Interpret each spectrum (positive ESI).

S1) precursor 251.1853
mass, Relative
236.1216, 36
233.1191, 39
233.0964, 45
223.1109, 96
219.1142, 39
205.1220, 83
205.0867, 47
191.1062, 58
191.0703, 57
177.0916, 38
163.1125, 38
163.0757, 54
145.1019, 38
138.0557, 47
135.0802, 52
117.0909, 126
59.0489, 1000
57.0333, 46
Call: C12H27O5+; most likely C12H26O5 as [M+H]+. No structure assigned. Likely class: Organooxygen compounds. RT = 404 s.
Chance of each structure for C12H26O5 [M+H]+: Tetrapropylene glycol, CC(O)COC(C)COC(C)COC(C)CO: 0.48; CC(O)COC(C)COCC(C)OCC(C)O: 0.04; something else: 0.48
Peak assignments: m/z 57.0333 C3H5O+ loss of C9H22O4; m/z 59.0489 C3H7O+ loss of C9H20O4; m/z 117.0909 C6H13O2+ loss of C6H14O3; m/z 135.0802 C9H11O+ loss of C3H16O4

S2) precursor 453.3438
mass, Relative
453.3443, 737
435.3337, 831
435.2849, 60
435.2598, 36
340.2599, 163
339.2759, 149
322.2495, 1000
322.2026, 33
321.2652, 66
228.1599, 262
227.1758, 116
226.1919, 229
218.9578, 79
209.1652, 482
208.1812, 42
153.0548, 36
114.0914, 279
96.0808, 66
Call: Composition C24H45N4O4+; not identified further. Likely class: Lactams. RT = 402 s.
Peak assignments: m/z 96.0808 C6H10N+; m/z 114.0914 C6H12NO+; m/z 208.1812 C12H22N3+; m/z 209.1652 C12H21N2O+; m/z 226.1919 C12H24N3O+; m/z 227.1758 C12H23N2O2+; m/z 228.1599 C12H22NO3+; m/z 321.2652 C18H33N4O+ loss of C6H12O3; m/z 322.2495 C18H32N3O2+ loss of C6H13NO2; m/z 339.2759 C18H35N4O2+ loss of C6H10O2; m/z 340.2599 C18H34N3O3+ loss of C6H11NO; m/z 435.3337 C24H43N4O3+ loss of H2O; m/z 453.3443 precursor

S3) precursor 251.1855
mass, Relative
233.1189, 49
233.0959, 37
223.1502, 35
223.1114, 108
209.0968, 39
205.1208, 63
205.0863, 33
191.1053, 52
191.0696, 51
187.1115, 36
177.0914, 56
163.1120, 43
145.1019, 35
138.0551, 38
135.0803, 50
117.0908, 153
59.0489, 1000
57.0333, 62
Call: C12H27O5+; most likely C12H26O5 as [M+H]+. No structure assigned. Likely class: Organooxygen compounds. RT = 403 s.
Chance of each structure for C12H26O5 [M+H]+: Tetrapropylene glycol, CC(O)COC(C)COC(C)COC(C)CO: 0.48; CC(O)COC(C)COCC(C)OCC(C)O: 0.04; 1-[2-[2-(2-hydroxypropoxy)propoxy]propoxy]propan-2-ol, CC(O)COCC(C)OCC(C)OCC(C)O: 0.03; something else: 0.45
Peak assignments: m/z 57.0333 C3H5O+ loss of C9H22O4; m/z 59.0489 C3H7O+ loss of C9H20O4; m/z 117.0908 C6H13O2+ loss of C6H14O3; m/z 135.0803 C9H11O+ loss of C3H16O4; m/z 163.1120 C11H15O+ loss of CH12O4

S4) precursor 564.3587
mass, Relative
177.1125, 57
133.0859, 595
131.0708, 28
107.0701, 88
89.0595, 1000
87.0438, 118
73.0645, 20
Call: Level 3: C24H50O13 | [M+NH4]+ | dodecaethylene glycol or isomer | OCCOCCOCCOCCOCCOCCOCCOCCOCCOCCOCCOCCO. Belongs to Organic oxygen compounds / Organooxygen compounds. RT = 409 s.
Peak assignments: m/z 73.0645 C4H9O+; m/z 87.0438 C4H7O2+; m/z 89.0595 C4H9O2+; m/z 131.0708 C6H11O3+; m/z 133.0859 C6H13O3+; m/z 177.1125 C8H17O4+

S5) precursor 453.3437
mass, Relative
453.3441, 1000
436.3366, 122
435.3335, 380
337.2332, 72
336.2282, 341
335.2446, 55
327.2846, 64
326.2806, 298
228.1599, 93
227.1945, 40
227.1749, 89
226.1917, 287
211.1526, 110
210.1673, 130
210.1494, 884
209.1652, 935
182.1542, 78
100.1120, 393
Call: Composition C24H45N4O4+; not identified further. Likely class: Lactams. RT = 429 s.
Peak assignments: m/z 100.1120 C6H14N+; m/z 182.1542 C11H20NO+; m/z 209.1652 C12H21N2O+; m/z 210.1494 C12H20NO2+; m/z 226.1917 C12H24N3O+; m/z 227.1749 C12H23N2O2+; m/z 228.1599 C12H22NO3+; m/z 326.2806 C18H36N3O2+ loss of C6H9NO2; m/z 335.2446 C18H31N4O2+ loss of C6H14O2; m/z 336.2282 C18H30N3O3+ loss of C6H15NO; m/z 435.3335 C24H43N4O3+ loss of H2O; m/z 453.3441 precursor

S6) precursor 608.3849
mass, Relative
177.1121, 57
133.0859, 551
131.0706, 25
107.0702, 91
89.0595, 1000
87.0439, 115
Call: Level 3: C26H54O14 | [M+NH4]+ | HO-PEG13-OH or isomer | C(O)COCCOCCOCCOCCOCCOCCOCCOCCOCCOCCOCCOCCO. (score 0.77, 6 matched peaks). RT = 414 s.
Peak assignments: m/z 87.0439 C4H7O2+; m/z 89.0595 C4H9O2+; m/z 133.0859 C6H13O3+; m/z 177.1121 C8H17O4+

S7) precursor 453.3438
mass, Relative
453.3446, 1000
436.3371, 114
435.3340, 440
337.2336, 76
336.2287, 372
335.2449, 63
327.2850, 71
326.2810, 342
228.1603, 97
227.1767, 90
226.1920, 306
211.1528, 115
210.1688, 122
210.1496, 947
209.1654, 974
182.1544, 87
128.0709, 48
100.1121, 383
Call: Composition C24H45N4O4+; not identified further. Likely class: Lactams. RT = 428 s.
Peak assignments: m/z 100.1121 C6H14N+; m/z 128.0709 C6H10NO2+; m/z 182.1544 C11H20NO+; m/z 209.1654 C12H21N2O+; m/z 226.1920 C12H24N3O+; m/z 336.2287 C18H30N3O3+ loss of C6H15NO; m/z 435.3340 C24H43N4O3+ loss of H2O; m/z 453.3446 precursor

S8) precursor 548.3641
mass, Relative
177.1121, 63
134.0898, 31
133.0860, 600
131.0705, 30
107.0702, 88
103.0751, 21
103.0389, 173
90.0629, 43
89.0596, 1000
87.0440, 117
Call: C24H54NO12+; most likely C24H50O12 as [M+NH4]+. No structure assigned. Likely class: Organooxygen compounds. RT = 389 s.
Chance of each structure for C24H50O12 [M+NH4]+: CCOCCOCCOCCOCCOCCOCCOCCOCCOCCOCCOCCO (in silico): 0.13; something else: 0.87
Peak assignments: m/z 87.0440 C4H7O2+; m/z 89.0596 C4H9O2+; m/z 103.0389 C4H7O3+; m/z 107.0702 C4H11O3+; m/z 133.0860 C6H13O3+; m/z 177.1121 C8H17O4+

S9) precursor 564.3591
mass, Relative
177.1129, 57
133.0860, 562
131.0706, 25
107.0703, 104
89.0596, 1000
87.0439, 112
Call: Tentative: dodecaethylene glycol (C24H50O13, [M+NH4]+), OCCOCCOCCOCCOCCOCCOCCOCCOCCOCCOCCOCCO, or a close isomer. Belongs to Organic oxygen compounds / Organooxygen compounds. RT = 392 s.
Peak assignments: m/z 87.0439 C4H7O2+; m/z 89.0596 C4H9O2+; m/z 131.0706 C6H11O3+; m/z 133.0860 C6H13O3+

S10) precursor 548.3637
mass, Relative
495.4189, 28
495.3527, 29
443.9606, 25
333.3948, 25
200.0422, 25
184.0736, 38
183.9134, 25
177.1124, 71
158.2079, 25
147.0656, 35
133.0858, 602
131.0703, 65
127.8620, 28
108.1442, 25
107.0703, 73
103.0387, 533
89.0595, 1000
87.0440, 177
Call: C24H54NO12+; most likely C24H50O12 as [M+NH4]+. No structure assigned. Likely class: Organooxygen compounds. RT = 380 s.
Peak assignments: m/z 87.0440 C4H7O2+; m/z 89.0595 C4H9O2+; m/z 103.0387 C4H7O3+; m/z 107.0703 C4H11O3+; m/z 131.0703 C6H11O3+; m/z 133.0858 C6H13O3+; m/z 177.1124 C8H17O4+

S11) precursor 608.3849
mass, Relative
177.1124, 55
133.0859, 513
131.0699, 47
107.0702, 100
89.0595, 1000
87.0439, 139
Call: HO-PEG13-OH, OCCOCCOCCOCCOCCOCCOCCOCCOCCOCCOCCOCCOCCO; C26H54O14, [M+NH4]+. No standard was run. Likely class: Organooxygen compounds. RT = 413 s.
Chance of each structure for C26H54O14 [M+NH4]+: HO-PEG13-OH, OCCOCCOCCOCCOCCOCCOCCOCCOCCOCCOCCOCCOCCO: 0.97; something else: 0.03
Peak assignments: m/z 87.0439 C4H7O2+; m/z 89.0595 C4H9O2+ (piece *CCOCCO); m/z 107.0702 C4H11O3+ (piece *OCCOCCO); m/z 131.0699 C6H11O3+; m/z 133.0859 C6H13O3+ (piece *CCOCCOCCO); m/z 177.1124 C8H17O4+ (piece *CCOCCOCCOCCO)

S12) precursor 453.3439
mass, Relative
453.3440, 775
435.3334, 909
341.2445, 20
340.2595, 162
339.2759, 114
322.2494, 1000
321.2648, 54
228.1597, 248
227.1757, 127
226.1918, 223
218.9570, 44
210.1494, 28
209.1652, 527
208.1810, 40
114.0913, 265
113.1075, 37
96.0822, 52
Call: Composition C24H45N4O4+; not identified further. RT = 393 s.
Peak assignments: m/z 114.0913 C6H12NO+; m/z 209.1652 C12H21N2O+; m/z 226.1918 C12H24N3O+; m/z 227.1757 C12H23N2O2+; m/z 228.1597 C12H22NO3+; m/z 321.2648 C18H33N4O+ loss of C6H12O3; m/z 322.2494 C18H32N3O2+ loss of C6H13NO2; m/z 339.2759 C18H35N4O2+ loss of C6H10O2; m/z 340.2595 C18H34N3O3+ loss of C6H11NO; m/z 435.3334 C24H43N4O3+ loss of H2O; m/z 453.3440 precursor

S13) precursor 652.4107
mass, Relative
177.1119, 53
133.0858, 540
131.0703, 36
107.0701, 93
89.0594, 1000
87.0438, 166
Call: Formula C28H58O15, ion [M+NH4]+. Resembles HO-PEG14-OH (OCCOCCOCCOCCOCCOCCOCCOCCOCCOCCOCCOCCOCCOCCO) but not peak for peak; possibly an isomer. RT = 435 s.
Peak assignments: m/z 87.0438 C4H7O2+; m/z 89.0594 C4H9O2+; m/z 131.0703 C6H11O3+; m/z 133.0858 C6H13O3+; m/z 177.1119 C8H17O4+

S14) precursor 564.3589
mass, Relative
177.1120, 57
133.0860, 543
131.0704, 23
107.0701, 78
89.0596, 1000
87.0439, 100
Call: C24H50O13, [M+NH4]+: dodecaethylene glycol or an isomer (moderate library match). OCCOCCOCCOCCOCCOCCOCCOCCOCCOCCOCCOCCO. Class: Organooxygen compounds. RT = 400 s.
Peak assignments: m/z 87.0439 C4H7O2+; m/z 89.0596 C4H9O2+; m/z 131.0704 C6H11O3+; m/z 133.0860 C6H13O3+; m/z 177.1120 C8H17O4+

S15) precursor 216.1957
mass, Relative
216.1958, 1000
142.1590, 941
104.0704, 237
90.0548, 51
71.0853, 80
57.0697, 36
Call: Composition C12H26NO2+; not identified further. Likely class: Carboxylic acids and derivatives. RT = 426 s.
Peak assignments: m/z 71.0853 C5H11+ loss of C7H15NO2; m/z 90.0548 C3H8NO2+ loss of C9H18; m/z 104.0704 C4H10NO2+ loss of C8H16; m/z 142.1590 C9H20N+ loss of C3H6O2; m/z 216.1958 precursor

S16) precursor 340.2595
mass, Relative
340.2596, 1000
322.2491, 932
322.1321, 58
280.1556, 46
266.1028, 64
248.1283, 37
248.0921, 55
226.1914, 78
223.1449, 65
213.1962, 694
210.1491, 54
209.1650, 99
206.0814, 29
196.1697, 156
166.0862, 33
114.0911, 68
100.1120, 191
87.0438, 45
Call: C18H34N3O3+; most likely C18H33N3O3 as [M+H]+. No structure assigned. RT = 338 s.
Chance of each structure for C18H33N3O3 [M+H]+: O=C1CCCCCNC(=O)CCCCC(=O)NCCCCCCN1 (in silico): 0.17; O=C1CCCCCNC(=O)CCCCCNC(=O)CCCCCN1: 0.12; something else: 0.71
Peak assignments: m/z 87.0438 C4H7O2+; m/z 100.1120 C6H14N+; m/z 114.0911 C6H12NO+; m/z 196.1697 C12H22NO+ loss of C6H12N2O2; m/z 209.1650 C12H21N2O+ loss of C6H13NO2; m/z 210.1491 C12H20NO2+ loss of C6H14N2O; m/z 213.1962 C12H25N2O+ loss of C6H9NO2; m/z 226.1914 C12H24N3O+ loss of C6H10O2; m/z 322.2491 C18H32N3O2+ loss of H2O; m/z 340.2596 precursor

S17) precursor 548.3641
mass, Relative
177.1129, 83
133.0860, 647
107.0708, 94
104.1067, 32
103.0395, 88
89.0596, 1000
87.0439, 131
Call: C24H54NO12+; most likely C24H50O12 as [M+NH4]+. No structure assigned. Likely class: Organooxygen compounds. RT = 370 s.
Chance of each structure for C24H50O12 [M+NH4]+: CCOCCOCCOCCOCCOCCOCCOCCOCCOCCOCCOCCO (in silico): 0.13; something else: 0.87
Peak assignments: m/z 87.0439 C4H7O2+; m/z 89.0596 C4H9O2+; m/z 103.0395 C4H7O3+; m/z 107.0708 C4H11O3+; m/z 133.0860 C6H13O3+; m/z 177.1129 C8H17O4+

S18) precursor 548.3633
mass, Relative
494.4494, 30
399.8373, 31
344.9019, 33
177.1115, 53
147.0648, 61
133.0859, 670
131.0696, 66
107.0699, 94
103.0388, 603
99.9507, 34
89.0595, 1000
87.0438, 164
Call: C24H54NO12+; most likely C24H50O12 as [M+NH4]+. No structure assigned. Likely class: Organooxygen compounds. RT = 379 s.
Peak assignments: m/z 87.0438 C4H7O2+; m/z 89.0595 C4H9O2+; m/z 103.0388 C4H7O3+; m/z 107.0699 C4H11O3+; m/z 131.0696 C6H11O3+; m/z 133.0859 C6H13O3+; m/z 147.0648 C6H11O4+; m/z 177.1115 C8H17O4+

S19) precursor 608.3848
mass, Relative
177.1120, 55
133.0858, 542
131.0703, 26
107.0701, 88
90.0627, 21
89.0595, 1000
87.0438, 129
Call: Formula C26H54O14, ion [M+NH4]+. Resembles HO-PEG13-OH (O(CCOCCOCCO)CCOCCOCCOCCOCCOCCOCCOCCOCCOCCO) but not peak for peak; possibly an isomer. RT = 432 s.
Peak assignments: m/z 87.0438 C4H7O2+; m/z 89.0595 C4H9O2+; m/z 133.0858 C6H13O3+; m/z 177.1120 C8H17O4+

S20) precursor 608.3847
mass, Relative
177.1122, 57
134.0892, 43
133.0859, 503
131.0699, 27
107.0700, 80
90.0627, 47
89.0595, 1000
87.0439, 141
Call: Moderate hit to HO-PEG13-OH, OCCOCCOCCOCCOCCOCCOCCOCCOCCOCCOCCOCCOCCO; C26H54O14 as [M+NH4]+. The formula is firmer than the structure. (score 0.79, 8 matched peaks). RT = 431 s.
Peak assignments: m/z 87.0439 C4H7O2+; m/z 89.0595 C4H9O2+; m/z 133.0859 C6H13O3+; m/z 177.1122 C8H17O4+

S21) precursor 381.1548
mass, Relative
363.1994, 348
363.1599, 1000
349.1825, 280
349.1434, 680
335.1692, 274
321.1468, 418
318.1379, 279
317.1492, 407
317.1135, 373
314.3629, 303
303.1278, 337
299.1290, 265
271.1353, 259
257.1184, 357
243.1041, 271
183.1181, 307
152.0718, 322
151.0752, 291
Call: No annotation. RT = 359 s

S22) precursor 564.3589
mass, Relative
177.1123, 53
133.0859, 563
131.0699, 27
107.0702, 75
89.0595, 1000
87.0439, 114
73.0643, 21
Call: Tentative: dodecaethylene glycol (C24H50O13, [M+NH4]+), C(CO)OCCOCCOCCOCCOCCOCCOCCOCCOCCOCCOCCO, or a close isomer. (Organic oxygen compounds > Organooxygen compounds). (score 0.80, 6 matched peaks). RT = 391 s.
Peak assignments: m/z 73.0643 C4H9O+; m/z 87.0439 C4H7O2+; m/z 89.0595 C4H9O2+; m/z 131.0699 C6H11O3+; m/z 133.0859 C6H13O3+; m/z 177.1123 C8H17O4+

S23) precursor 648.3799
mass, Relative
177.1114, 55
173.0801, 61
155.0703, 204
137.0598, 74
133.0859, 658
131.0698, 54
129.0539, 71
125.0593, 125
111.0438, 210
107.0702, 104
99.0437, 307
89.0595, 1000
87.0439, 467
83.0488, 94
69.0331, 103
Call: C28H58NO15+; most likely C28H54O15 as [M+NH4]+. No structure assigned. RT = 429 s.
Chance of each structure for C28H54O15 [M+NH4]+: OCCOCCOCCOCCOCCOCCOC1COC2C(OCCOCCOCCOCCOCCO)COC12 (in silico): 0.14; something else: 0.86
Peak assignments: m/z 69.0331 C4H5O+; m/z 83.0488 C5H7O+; m/z 87.0439 C4H7O2+; m/z 89.0595 C4H9O2+; m/z 99.0437 C5H7O2+; m/z 107.0702 C4H11O3+; m/z 111.0438 C6H7O2+; m/z 125.0593 C7H9O2+; m/z 129.0539 C6H9O3+; m/z 131.0698 C6H11O3+; m/z 133.0859 C6H13O3+; m/z 137.0598 C8H9O2+; m/z 155.0703 C8H11O3+; m/z 173.0801 C8H13O4+; m/z 177.1114 C8H17O4+

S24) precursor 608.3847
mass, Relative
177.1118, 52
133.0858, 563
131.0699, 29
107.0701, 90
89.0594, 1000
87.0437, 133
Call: HO-PEG13-OH, OCCOCCOCCOCCOCCOCCOCCOCCOCCOCCOCCOCCOCCO; C26H54O14, [M+NH4]+. No standard was run. Likely class: Organooxygen compounds. RT = 422 s.
Chance of each structure for C26H54O14 [M+NH4]+: HO-PEG13-OH, OCCOCCOCCOCCOCCOCCOCCOCCOCCOCCOCCOCCOCCO: 0.97; something else: 0.03
Peak assignments: m/z 87.0437 C4H7O2+; m/z 89.0594 C4H9O2+ (piece *CCOCCO); m/z 107.0701 C4H11O3+ (piece *OCCOCCO); m/z 133.0858 C6H13O3+ (piece *CCOCCOCCO); m/z 177.1118 C8H17O4+ (piece *CCOCCOCCOCCO)

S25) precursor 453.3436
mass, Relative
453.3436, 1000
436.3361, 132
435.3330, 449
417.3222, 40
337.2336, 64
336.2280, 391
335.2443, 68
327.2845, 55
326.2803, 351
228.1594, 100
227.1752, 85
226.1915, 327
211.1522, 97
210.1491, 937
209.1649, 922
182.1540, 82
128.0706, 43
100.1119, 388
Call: Composition C24H45N4O4+; not identified further. Likely class: Lactams. RT = 419 s.
Peak assignments: m/z 100.1119 C6H14N+; m/z 128.0706 C6H10NO2+; m/z 182.1540 C11H20NO+; m/z 209.1649 C12H21N2O+; m/z 210.1491 C12H20NO2+; m/z 226.1915 C12H24N3O+; m/z 227.1752 C12H23N2O2+; m/z 228.1594 C12H22NO3+; m/z 326.2803 C18H36N3O2+ loss of C6H9NO2; m/z 335.2443 C18H31N4O2+ loss of C6H14O2; m/z 336.2280 C18H30N3O3+ loss of C6H15NO; m/z 417.3222 C24H41N4O2+ loss of 2 H2O; m/z 435.3330 C24H43N4O3+ loss of H2O; m/z 453.3436 precursor

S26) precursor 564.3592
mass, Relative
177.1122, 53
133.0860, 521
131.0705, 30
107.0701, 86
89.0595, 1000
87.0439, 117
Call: C24H50O13, [M+NH4]+: dodecaethylene glycol or an isomer (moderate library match). OCCOCCOCCOCCOCCOCCOCCOCCOCCOCCOCCOCCO. Class: Organic oxygen compounds > Organooxygen compounds. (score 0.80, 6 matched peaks). RT = 402 s.
Peak assignments: m/z 87.0439 C4H7O2+; m/z 89.0595 C4H9O2+; m/z 131.0705 C6H11O3+; m/z 133.0860 C6H13O3+; m/z 177.1122 C8H17O4+

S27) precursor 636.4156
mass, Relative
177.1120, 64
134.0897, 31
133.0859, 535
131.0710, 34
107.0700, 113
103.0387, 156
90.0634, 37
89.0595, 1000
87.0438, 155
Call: C28H62NO14+; most likely C28H58O14 as [M+NH4]+. No structure assigned. Likely class: Organooxygen compounds. RT = 433 s.
Chance of each structure for C28H58O14 [M+NH4]+: CCOCCOCCOCCOCCOCCOCCOCCOCCOCCOCCOCCOCCOCCO: 0.19; OCCOCCOCCOCCOCCOCCOCCCCOCCOCCOCCOCCOCCOCCO (in silico): 0.13; something else: 0.68
Peak assignments: m/z 87.0438 C4H7O2+; m/z 89.0595 C4H9O2+; m/z 103.0387 C4H7O3+; m/z 107.0700 C4H11O3+; m/z 133.0859 C6H13O3+; m/z 177.1120 C8H17O4+

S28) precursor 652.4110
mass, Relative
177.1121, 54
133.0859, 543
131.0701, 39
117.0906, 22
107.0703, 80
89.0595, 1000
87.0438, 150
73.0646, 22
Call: Tentative: HO-PEG14-OH (C28H58O15, [M+NH4]+), O(CCOCCOCCOCCOCCOCCO)CCOCCOCCOCCOCCOCCOCCOCCO, or a close isomer. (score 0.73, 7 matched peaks). RT = 443 s.
Peak assignments: m/z 73.0646 C4H9O+; m/z 87.0438 C4H7O2+; m/z 89.0595 C4H9O2+; m/z 117.0906 C6H13O2+; m/z 131.0701 C6H11O3+; m/z 133.0859 C6H13O3+; m/z 177.1121 C8H17O4+

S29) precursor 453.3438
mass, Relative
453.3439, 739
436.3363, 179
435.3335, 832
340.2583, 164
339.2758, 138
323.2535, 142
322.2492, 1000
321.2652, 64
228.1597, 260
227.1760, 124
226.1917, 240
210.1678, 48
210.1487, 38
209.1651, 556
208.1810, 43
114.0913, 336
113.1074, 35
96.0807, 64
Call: Composition C24H45N4O4+; not identified further. Likely class: Lactams. RT = 401 s.
Peak assignments: m/z 96.0807 C6H10N+; m/z 114.0913 C6H12NO+; m/z 208.1810 C12H22N3+; m/z 209.1651 C12H21N2O+; m/z 226.1917 C12H24N3O+; m/z 227.1760 C12H23N2O2+; m/z 228.1597 C12H22NO3+; m/z 321.2652 C18H33N4O+ loss of C6H12O3; m/z 322.2492 C18H32N3O2+ loss of C6H13NO2; m/z 339.2758 C18H35N4O2+ loss of C6H10O2; m/z 340.2583 C18H34N3O3+ loss of C6H11NO; m/z 435.3335 C24H43N4O3+ loss of H2O; m/z 453.3439 precursor

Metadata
Source given for the study: environmental samples
Mass spectrometer: Q Exactive
Preparation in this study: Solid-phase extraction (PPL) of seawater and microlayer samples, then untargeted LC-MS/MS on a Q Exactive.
Setting: seaspray mesocosm
Material: total organic matter
Extract: solid-phase extraction (PPL)
Title: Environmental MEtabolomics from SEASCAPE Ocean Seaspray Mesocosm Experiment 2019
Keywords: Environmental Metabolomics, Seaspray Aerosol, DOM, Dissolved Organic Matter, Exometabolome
